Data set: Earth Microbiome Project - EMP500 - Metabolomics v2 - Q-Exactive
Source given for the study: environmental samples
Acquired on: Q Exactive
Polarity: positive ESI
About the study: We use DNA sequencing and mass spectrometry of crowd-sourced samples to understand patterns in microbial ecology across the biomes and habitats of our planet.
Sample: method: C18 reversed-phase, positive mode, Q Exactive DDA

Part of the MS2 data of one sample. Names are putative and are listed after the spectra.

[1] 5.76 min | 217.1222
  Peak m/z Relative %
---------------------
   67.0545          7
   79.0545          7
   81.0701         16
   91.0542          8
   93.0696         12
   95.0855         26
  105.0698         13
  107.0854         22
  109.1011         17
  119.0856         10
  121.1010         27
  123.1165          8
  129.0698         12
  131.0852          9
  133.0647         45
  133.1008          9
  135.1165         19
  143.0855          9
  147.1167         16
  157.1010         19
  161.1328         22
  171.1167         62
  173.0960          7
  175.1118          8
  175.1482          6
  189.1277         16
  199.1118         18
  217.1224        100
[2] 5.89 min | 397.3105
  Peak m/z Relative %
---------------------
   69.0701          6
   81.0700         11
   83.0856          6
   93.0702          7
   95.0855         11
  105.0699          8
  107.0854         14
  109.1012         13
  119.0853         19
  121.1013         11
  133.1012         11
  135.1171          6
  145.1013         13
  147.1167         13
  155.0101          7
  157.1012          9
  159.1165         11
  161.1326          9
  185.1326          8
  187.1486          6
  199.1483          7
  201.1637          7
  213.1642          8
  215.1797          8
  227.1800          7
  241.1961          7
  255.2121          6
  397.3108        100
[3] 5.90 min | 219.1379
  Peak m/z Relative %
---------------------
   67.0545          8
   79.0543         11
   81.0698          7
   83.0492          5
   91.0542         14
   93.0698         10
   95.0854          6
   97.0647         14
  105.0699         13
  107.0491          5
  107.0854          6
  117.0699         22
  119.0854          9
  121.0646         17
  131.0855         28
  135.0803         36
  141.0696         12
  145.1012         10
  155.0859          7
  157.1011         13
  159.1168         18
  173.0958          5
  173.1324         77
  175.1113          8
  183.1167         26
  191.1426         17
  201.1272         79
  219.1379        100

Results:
1 (217.1222): Composition C14H17O2+; not identified further.
Annotated peaks: 217.1224 C14H17O2+ (precursor); 199.1118 C14H15O+; 189.1277 C13H17O+; 175.1118 C12H15O+; 173.0960 C12H13O+; 171.1167 C13H15+; 161.1328 C12H17+; 157.1010 C12H13+; 147.1167 C11H15+; 143.0855 C11H11+; 135.1165 C10H15+; 133.1008 C10H13+; 133.0647 C9H9O+; 131.0852 C10H11+; 129.0698 C10H9+; 121.1010 C9H13+; 119.0856 C9H11+; 109.1011 C8H13+; 107.0854 C8H11+; 105.0698 C8H9+; 95.0855 C7H11+; 93.0696 C7H9+; 91.0542 C7H7+; 81.0701 C6H9+; 79.0545 C6H7+; 67.0545 C5H7+
2 (397.3105): Composition C27H41O2+; not identified further. Likely class: Steroids and steroid derivatives.
Annotated peaks: 397.3108 C27H41O2+ (precursor); 227.1800 C17H23+; 215.1797 C16H23+; 213.1642 C16H21+; 201.1637 C15H21+; 199.1483 C15H19+; 187.1486 C14H19+; 185.1326 C14H17+; 161.1326 C12H17+; 159.1165 C12H15+; 157.1012 C12H13+; 147.1167 C11H15+; 145.1013 C11H13+; 135.1171 C10H15+; 133.1012 C10H13+; 121.1013 C9H13+; 119.0853 C9H11+; 109.1012 C8H13+; 107.0854 C8H11+; 105.0699 C8H9+; 95.0855 C7H11+; 93.0702 C7H9+; 83.0856 C6H11+; 81.0700 C6H9+; 69.0701 C5H9+
3 (219.1379): Composition C14H19O2+; not identified further.
Annotated peaks: 219.1379 C14H19O2+ (precursor); 201.1272 C14H17O+; 191.1426 C13H19O+; 183.1167 C14H15+; 175.1113 C12H15O+; 173.1324 C13H17+; 173.0958 C12H13O+; 159.1168 C12H15+; 157.1011 C12H13+; 155.0859 C12H11+; 145.1012 C11H13+; 141.0696 C11H9+; 135.0803 C9H11O+; 131.0855 C10H11+; 121.0646 C8H9O+; 119.0854 C9H11+; 117.0699 C9H9+; 107.0854 C8H11+; 107.0491 C7H7O+; 105.0699 C8H9+; 97.0647 C6H9O+; 95.0854 C7H11+; 93.0698 C7H9+; 91.0542 C7H7+; 83.0492 C5H7O+; 81.0698 C6H9+; 79.0543 C6H7+; 67.0545 C5H7+
